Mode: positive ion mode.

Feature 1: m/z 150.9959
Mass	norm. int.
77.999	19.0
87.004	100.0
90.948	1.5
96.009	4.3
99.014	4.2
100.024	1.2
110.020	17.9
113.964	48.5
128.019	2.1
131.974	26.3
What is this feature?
Unknown. RT 13.3 min.

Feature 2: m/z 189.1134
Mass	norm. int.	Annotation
83.061	1.4
106.053	1.8
107.061	72.6	C6H7N2+ loss of C4H6N2
108.056	1.6
108.069	2.3
121.076	2.2
122.071	1.6
147.067	2.7
147.080	1.4
148.087	100.0	C8H10N3+ loss of C2H3N
149.095	4.5
162.103	2.4
174.078	3.0
189.114	53.7	C10H13N4+ (precursor)
Best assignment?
The ion is C10H13N4+. Estimated probability 0.99. RT 12.8 min.

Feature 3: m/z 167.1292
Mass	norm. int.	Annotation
83.061	1.9
85.076	2.0
98.071	1.4
107.086	1.9
109.076	6.7	C6H9N2+ loss of C2H6N2
110.084	1.6
111.092	2.0
112.087	1.9
124.087	5.1	C6H10N3+ loss of C2H5N
125.082	100.0	C5H9N4+ loss of C3H6
126.103	3.2
138.103	1.4
150.103	10.1	C8H12N3+ loss of NH3
167.129	10.9	C8H15N4+ (precursor)
Which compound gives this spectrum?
Likely formula C8H14N4 ([M+H]+, ion C8H15N4+). Estimated probability 0.89. RT 12.9 min.

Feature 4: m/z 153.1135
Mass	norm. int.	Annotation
85.076	14.9	C4H9N2+ loss of C3H4N2
89.002	6.4
95.060	21.9	C5H7N2+ loss of C2H6N2
97.076	3.0
98.007	3.3
109.076	7.2	C6H9N2+ loss of CH4N2
110.071	28.9	C5H8N3+ loss of C2H5N
111.079	39.0
111.092	26.1	C6H11N2+ loss of CH2N2
112.018	6.0
112.087	100.0	C5H10N3+ loss of C2H3N
126.103	4.2	C6H12N3+ loss of HCN
136.087	37.1	C7H10N3+ loss of NH3
153.114	71.7	C7H13N4+ (precursor)
Best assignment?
The ion is C7H13N4+. Estimated probability 1.00. RT 12.8 min.

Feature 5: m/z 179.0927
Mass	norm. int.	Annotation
81.045	8.1	C4H5N2+ loss of C4H6N2O
95.060	22.9	C5H7N2+ loss of C3H4N2O
96.056	6.0	C4H6N3+ loss of C4H5NO
97.040	4.5	C4H5N2O+ loss of C4H6N2
97.076	4.9	C5H9N2+ loss of C3H2N2O
110.071	4.5	C5H8N3+ loss of C3H3NO
120.056	5.7	C6H6N3+ loss of C2H5NO
136.087	5.9	C7H10N3+ loss of HNCO
137.082	100.0	C6H9N4+ loss of C2H2O
138.066	9.2	C6H8N3O+ loss of C2H3N
138.103	10.0
161.082	5.2	C8H9N4+ loss of H2O
162.103	6.1
179.093	24.6	C8H11N4O+ (precursor)
What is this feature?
The ion is C8H11N4O+. Estimated probability 0.96. RT 12.8 min.

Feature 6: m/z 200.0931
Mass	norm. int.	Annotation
81.045	3.4
90.977	15.9
109.040	23.8
118.040	67.8	C6H4N3+ loss of C4H6N2
120.056	4.9	C6H6N3+ loss of C4H4N2
132.056	13.0	C7H6N3+ loss of C3H4N2
133.064	14.4	C7H7N3+•
136.051	74.9
158.964	5.8
159.067	100.0	C8H7N4+ loss of C2H3N
160.075	74.9	C8H8N4+•
173.083	8.7	C9H9N4+ loss of HCN
177.077	8.4
200.093	67.1	C10H10N5+ (precursor)
What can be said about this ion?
The ion is C10H10N5+. Estimated probability 0.93. RT 12.9 min.

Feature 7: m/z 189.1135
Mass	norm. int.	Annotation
83.060	1.7
106.053	1.6
107.061	71.2	C6H7N2+ loss of C4H6N2
108.069	2.8
121.076	2.7
122.072	1.5
134.072	1.4
147.067	2.4
148.087	100.0	C8H10N3+ loss of C2H3N
149.095	4.6
162.103	2.5
172.087	1.7
174.078	2.5
189.114	54.7	C10H13N4+ (precursor)
Best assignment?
The ion is C10H13N4+. Estimated probability 0.99. RT 12.9 min.

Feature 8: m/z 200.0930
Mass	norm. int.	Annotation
81.045	2.7
109.040	18.3
118.040	67.1	C6H4N3+ loss of C4H6N2
120.056	4.4	C6H6N3+ loss of C4H4N2
122.071	3.8
132.056	12.6	C7H6N3+ loss of C3H4N2
133.064	14.3	C7H7N3+•
136.051	74.5
150.066	2.4
159.067	100.0	C8H7N4+ loss of C2H3N
160.075	67.5	C8H8N4+•
173.082	10.3	C9H9N4+ loss of HCN
177.077	7.0
200.093	71.0	C10H10N5+ (precursor)
What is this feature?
The ion is C10H10N5+. Estimated probability 0.93. RT 12.8 min.

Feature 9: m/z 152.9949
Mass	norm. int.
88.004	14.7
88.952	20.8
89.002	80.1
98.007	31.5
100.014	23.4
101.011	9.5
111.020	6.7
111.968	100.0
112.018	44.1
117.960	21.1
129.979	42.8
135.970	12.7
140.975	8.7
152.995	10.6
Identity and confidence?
No confident match or formula. RT 13.2 min.

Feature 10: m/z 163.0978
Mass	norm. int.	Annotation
79.029	2.1
81.045	27.8	C4H5N2+ loss of C4H6N2
82.053	22.2
95.060	10.7	C5H7N2+ loss of C3H4N2
97.076	13.5	C5H9N2+ loss of C3H2N2
105.045	1.4
120.056	3.0
121.076	3.9
122.071	100.0	C6H8N3+ loss of C2H3N
123.079	20.2	C6H9N3+•
136.087	45.5	C7H10N3+ loss of HCN
140.082	10.5
146.071	1.6
163.098	86.9	C8H11N4+ (precursor)
Annotation?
The ion is C8H11N4+. Estimated probability 1.00. RT 12.9 min.

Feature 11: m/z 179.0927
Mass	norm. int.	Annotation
81.045	6.0	C4H5N2+ loss of C4H6N2O
95.061	23.2	C5H7N2+ loss of C3H4N2O
96.056	5.6	C4H6N3+ loss of C4H5NO
97.040	5.6	C4H5N2O+ loss of C4H6N2
97.076	6.9	C5H9N2+ loss of C3H2N2O
110.072	5.6	C5H8N3+ loss of C3H3NO
120.056	5.2	C6H6N3+ loss of C2H5NO
136.087	6.9	C7H10N3+ loss of HNCO
137.082	100.0	C6H9N4+ loss of C2H2O
138.066	11.6	C6H8N3O+ loss of C2H3N
138.103	15.3
161.082	4.7	C8H9N4+ loss of H2O
162.103	7.0
179.093	23.6	C8H11N4O+ (precursor)
What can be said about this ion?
The ion is C8H11N4O+. Estimated probability 0.96. RT 13.0 min.

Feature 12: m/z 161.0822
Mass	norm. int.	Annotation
79.029	14.8	C4H3N2+ loss of C4H6N2
81.045	1.4
93.045	16.3	C5H5N2+ loss of C3H4N2
95.060	1.5
96.044	1.9
107.060	3.2
111.055	1.3
119.060	1.7
120.056	100.0	C6H6N3+ loss of C2H3N
121.064	54.8	C6H7N3+•
134.072	10.4	C7H8N3+ loss of HCN
138.066	22.9
139.070	1.6
161.082	76.6	C8H9N4+ (precursor)
Which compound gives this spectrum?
The ion is C8H9N4+. Estimated probability 1.00. RT 13.0 min.

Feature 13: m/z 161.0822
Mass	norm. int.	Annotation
79.029	14.6	C4H3N2+ loss of C4H6N2
93.045	17.5	C5H5N2+ loss of C3H4N2
95.060	1.7
96.045	1.7
107.060	3.0
108.056	1.3
111.055	1.4
119.060	2.2
120.056	100.0	C6H6N3+ loss of C2H3N
121.064	60.8	C6H7N3+•
134.071	10.0	C7H8N3+ loss of HCN
138.066	22.5
139.070	2.0
161.082	79.2	C8H9N4+ (precursor)
What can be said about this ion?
The ion is C8H9N4+. Estimated probability 1.00. RT 12.8 min.

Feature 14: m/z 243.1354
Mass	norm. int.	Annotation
95.061	1.9
120.055	6.3	C6H6N3+
122.071	2.7
124.087	1.6
134.071	2.9
161.082	83.5	C8H9N4+ loss of C4H6N2
163.098	2.8
175.098	2.1
178.960	2.3
179.093	38.4
202.109	100.0	C10H12N5+ loss of C2H3N
216.125	1.7
220.120	80.9
243.137	16.2	C12H15N6+ (precursor)
Identity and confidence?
The ion is C12H15N6+. Another ion of the same compound would help confirm this. Estimated probability 0.97. RT 12.9 min.

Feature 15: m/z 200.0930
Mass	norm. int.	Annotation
77.014	3.3
90.977	66.7
109.040	17.3
118.040	65.9	C6H4N3+ loss of C4H6N2
122.071	3.5
132.056	11.4	C7H6N3+ loss of C3H4N2
133.064	15.2	C7H7N3+•
136.051	70.9
158.964	8.0
159.067	100.0	C8H7N4+ loss of C2H3N
160.074	63.2	C8H8N4+•
173.082	11.1	C9H9N4+ loss of HCN
177.077	7.1
200.093	70.3	C10H10N5+ (precursor)
What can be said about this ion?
The ion is C10H10N5+. Estimated probability 0.95. RT 13.0 min.

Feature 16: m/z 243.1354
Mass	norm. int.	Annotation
81.045	1.8
95.061	1.7
97.076	1.8
120.056	8.3	C6H6N3+
121.064	2.1
134.072	2.2
161.082	88.0	C8H9N4+ loss of C4H6N2
163.098	2.0
175.098	2.1
178.960	3.9
179.093	37.5
202.109	100.0	C10H12N5+ loss of C2H3N
220.120	81.3
243.136	19.6	C12H15N6+ (precursor)
What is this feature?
The ion is C12H15N6+. Another ion of the same compound would help confirm this. Estimated probability 0.97. RT 12.8 min.

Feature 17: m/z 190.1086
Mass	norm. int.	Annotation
80.050	16.2	C5H6N+
85.040	5.7
107.061	8.3	C6H7N2+ loss of C3H5N3
108.056	15.7	C5H6N3+ loss of C4H6N2
110.071	7.1	C5H8N3+ loss of C4H4N2
122.071	11.1	C6H8N3+ loss of C3H4N2
124.087	15.3	C6H10N3+ loss of C3H2N2
148.074	7.5
148.087	10.7	C8H10N3+ loss of CH2N2
149.082	100.0	C7H9N4+ loss of C2H3N
150.090	10.2	C7H10N4+•
163.098	9.9	C8H11N4+ loss of HCN
173.082	8.7	C9H9N4+ loss of NH3
190.108	38.5	C9H12N5+ (precursor)
Which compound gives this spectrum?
The ion is C9H12N5+. Estimated probability 0.99. RT 12.7 min.

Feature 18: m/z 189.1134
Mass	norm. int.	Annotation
80.050	1.5
106.053	1.5
107.061	72.6	C6H7N2+ loss of C4H6N2
108.068	2.1
121.076	3.0
122.071	1.5
147.067	3.1
147.079	1.5
148.087	100.0	C8H10N3+ loss of C2H3N
149.095	4.8
162.103	3.4
172.087	1.6
174.077	2.7
189.114	57.2	C10H13N4+ (precursor)
Best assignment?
The ion is C10H13N4+. Estimated probability 0.99. RT 12.8 min.

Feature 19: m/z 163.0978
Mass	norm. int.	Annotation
79.029	2.4
81.045	27.6	C4H5N2+ loss of C4H6N2
82.053	20.6
95.060	11.1	C5H7N2+ loss of C3H4N2
97.076	12.9	C5H9N2+ loss of C3H2N2
98.071	1.6
120.056	3.3
121.076	3.9
122.071	100.0	C6H8N3+ loss of C2H3N
123.079	19.9	C6H9N3+•
136.087	43.8	C7H10N3+ loss of HCN
140.082	10.8
146.071	1.6
163.098	87.2	C8H11N4+ (precursor)
Which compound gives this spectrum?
The ion is C8H11N4+. Estimated probability 1.00. RT 13.0 min.

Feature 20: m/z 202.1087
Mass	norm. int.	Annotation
79.029	8.2	C4H3N2+
93.045	8.5	C5H5N2+
119.061	2.3
120.056	25.5	C6H6N3+ loss of C4H6N2
121.064	5.7
134.071	5.4	C7H8N3+ loss of C3H4N2
136.087	2.1
138.066	2.9
150.066	1.9
161.082	100.0	C8H9N4+ loss of C2H3N
162.090	4.9
175.098	4.7	C9H11N4+ loss of HCN
179.093	15.4
202.109	34.7	C10H12N5+ (precursor)
Best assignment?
The ion is C10H12N5+. Estimated probability 0.99. RT 12.9 min.

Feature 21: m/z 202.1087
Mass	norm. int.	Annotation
79.029	10.3	C4H3N2+
93.045	9.5	C5H5N2+
95.060	2.1
120.056	25.7	C6H6N3+ loss of C4H6N2
121.064	6.0
134.071	6.2	C7H8N3+ loss of C3H4N2
136.087	2.8
138.066	3.3
150.066	2.5
161.082	100.0	C8H9N4+ loss of C2H3N
162.090	3.9
175.098	4.4	C9H11N4+ loss of HCN
179.093	15.0
202.109	35.7	C10H12N5+ (precursor)
Best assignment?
The ion is C10H12N5+. Estimated probability 0.99. RT 12.8 min.

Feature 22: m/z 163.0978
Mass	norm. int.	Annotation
79.029	2.4
81.045	27.6	C4H5N2+ loss of C4H6N2
82.053	21.7
95.060	10.8	C5H7N2+ loss of C3H4N2
97.076	12.9	C5H9N2+ loss of C3H2N2
98.072	1.8
120.056	3.1
121.076	3.8
122.071	100.0	C6H8N3+ loss of C2H3N
123.079	19.9	C6H9N3+•
136.087	41.5	C7H10N3+ loss of HCN
140.082	11.7
146.071	1.9
163.098	85.7	C8H11N4+ (precursor)
Identity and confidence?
The ion is C8H11N4+. Estimated probability 1.00. RT 13.1 min.

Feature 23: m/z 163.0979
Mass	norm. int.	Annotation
79.029	2.2
81.045	28.0	C4H5N2+ loss of C4H6N2
82.053	22.0
95.060	11.6	C5H7N2+ loss of C3H4N2
97.076	13.0	C5H9N2+ loss of C3H2N2
120.056	3.2
121.064	1.6
121.076	4.1	C7H9N2+ loss of CH2N2
122.071	100.0	C6H8N3+ loss of C2H3N
123.079	20.1	C6H9N3+•
136.087	43.7	C7H10N3+ loss of HCN
140.082	10.0
146.071	1.8
163.098	87.7	C8H11N4+ (precursor)
Best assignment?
The ion is C8H11N4+. Estimated probability 1.00. RT 12.8 min.

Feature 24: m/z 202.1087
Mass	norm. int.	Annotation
79.029	8.3	C4H3N2+
93.045	8.9	C5H5N2+
95.061	2.4
120.056	26.7	C6H6N3+ loss of C4H6N2
121.064	6.2
134.072	5.6	C7H8N3+ loss of C3H4N2
136.087	2.9
138.066	3.1
150.067	1.8
161.082	100.0	C8H9N4+ loss of C2H3N
162.090	5.1
175.098	4.9	C9H11N4+ loss of HCN
179.093	16.0
202.109	40.0	C10H12N5+ (precursor)
Which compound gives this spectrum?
The ion is C10H12N5+. Estimated probability 0.99. RT 13.0 min.

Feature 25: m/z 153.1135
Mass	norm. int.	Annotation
83.061	3.1
85.076	12.6	C4H9N2+ loss of C3H4N2
89.002	6.7
95.060	21.4	C5H7N2+ loss of C2H6N2
98.007	3.6
109.076	7.9	C6H9N2+ loss of CH4N2
110.071	27.7	C5H8N3+ loss of C2H5N
111.079	33.7
111.092	23.7	C6H11N2+ loss of CH2N2
112.018	6.4
112.087	100.0	C5H10N3+ loss of C2H3N
126.103	3.9
136.087	36.5	C7H10N3+ loss of NH3
153.113	67.4	C7H13N4+ (precursor)
Identity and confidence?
The ion is C7H13N4+. Estimated probability 1.00. RT 12.9 min.

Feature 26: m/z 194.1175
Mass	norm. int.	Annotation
111.968	11.9
124.076	5.7	C7H10NO+ loss of C4H6O
129.979	6.8
131.953	5.2
135.044	52.5	C8H7O2+ loss of C3H9N
135.117	6.5	C10H15+ loss of CHNO2
148.075	8.1	C9H10NO+ loss of C2H6O
152.070	5.7	C8H10NO2+ loss of C3H6
176.079	7.1
177.042	6.7
194.118	100.0	C11H16NO2+ (precursor)
What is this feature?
Likely formula C11H15NO2 ([M+H]+, ion C11H16NO2+). Estimated probability 0.95. RT 15.0 min.

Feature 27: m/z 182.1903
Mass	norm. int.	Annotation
83.086	8.0	C6H11+ loss of C6H13N
98.071	1.6
100.112	14.0	C6H14N+ loss of C6H10
112.087	1.0
112.967	0.9
116.972	1.4
126.091	2.0
136.112	0.7
139.988	3.6
140.082	2.9
140.107	1.2
140.995	1.3
165.113	0.7
182.190	100.0	C12H24N+ (precursor)
What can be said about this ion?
The ion is C12H24N+. Estimated probability 0.94. RT 13.1 min.

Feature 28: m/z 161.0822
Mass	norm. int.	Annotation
79.029	14.9	C4H3N2+ loss of C4H6N2
81.045	1.2
93.045	15.6	C5H5N2+ loss of C3H4N2
95.061	1.9
96.044	1.6
107.060	3.3
108.056	1.4
119.060	2.2
120.056	100.0	C6H6N3+ loss of C2H3N
121.064	55.1	C6H7N3+•
134.071	9.9	C7H8N3+ loss of HCN
138.066	22.1
139.070	1.5
161.082	76.3	C8H9N4+ (precursor)
Best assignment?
The ion is C8H9N4+. Estimated probability 1.00. RT 12.9 min.

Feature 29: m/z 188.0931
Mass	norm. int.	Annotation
105.045	5.2	C6H5N2+ loss of C3H5N3
106.041	15.4	C5H4N3+ loss of C4H6N2
106.053	70.5	C6H6N2+•
107.060	23.1	C6H7N2+ loss of C3H3N3
120.056	16.7	C6H6N3+ loss of C3H4N2
122.071	14.2	C6H8N3+ loss of C3H2N2
141.066	8.5
146.071	11.4	C8H8N3+ loss of CH2N2
147.067	100.0	C7H7N4+ loss of C2H3N
147.079	75.2	C8H9N3+•
148.074	8.6
161.082	19.3	C8H9N4+ loss of HCN
165.077	16.5
188.093	67.5	C9H10N5+ (precursor)
What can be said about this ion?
The ion is C9H10N5+. Estimated probability 0.98. RT 12.8 min.

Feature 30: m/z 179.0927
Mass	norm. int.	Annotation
81.045	7.8	C4H5N2+ loss of C4H6N2O
95.060	22.8	C5H7N2+ loss of C3H4N2O
96.056	5.6	C4H6N3+ loss of C4H5NO
97.040	4.7	C4H5N2O+ loss of C4H6N2
97.076	6.0	C5H9N2+ loss of C3H2N2O
110.071	5.8	C5H8N3+ loss of C3H3NO
120.056	5.6	C6H6N3+ loss of C2H5NO
136.087	6.7	C7H10N3+ loss of HNCO
137.082	100.0	C6H9N4+ loss of C2H2O
138.067	10.1	C6H8N3O+ loss of C2H3N
138.103	12.1
161.083	5.5	C8H9N4+ loss of H2O
162.103	7.5
179.093	25.9	C8H11N4O+ (precursor)
What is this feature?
The ion is C8H11N4O+. Estimated probability 0.96. RT 12.9 min.

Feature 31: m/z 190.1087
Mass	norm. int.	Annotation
80.050	16.3	C5H6N+
85.040	5.5
107.060	8.8	C6H7N2+ loss of C3H5N3
108.056	17.2	C5H6N3+ loss of C4H6N2
110.072	5.9	C5H8N3+ loss of C4H4N2
122.071	10.7	C6H8N3+ loss of C3H4N2
124.087	15.0	C6H10N3+ loss of C3H2N2
148.074	6.3
148.087	11.5	C8H10N3+ loss of CH2N2
149.082	100.0	C7H9N4+ loss of C2H3N
150.090	9.4
163.098	7.6	C8H11N4+ loss of HCN
173.083	8.6	C9H9N4+ loss of NH3
190.108	34.3	C9H12N5+ (precursor)
What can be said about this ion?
The ion is C9H12N5+. Estimated probability 0.99. RT 12.8 min.

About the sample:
Source given for the study: environmental samples
Instrument: Q Exactive
Preparation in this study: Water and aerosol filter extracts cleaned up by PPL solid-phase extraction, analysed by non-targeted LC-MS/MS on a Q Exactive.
Material: aerosol filter extract
Title: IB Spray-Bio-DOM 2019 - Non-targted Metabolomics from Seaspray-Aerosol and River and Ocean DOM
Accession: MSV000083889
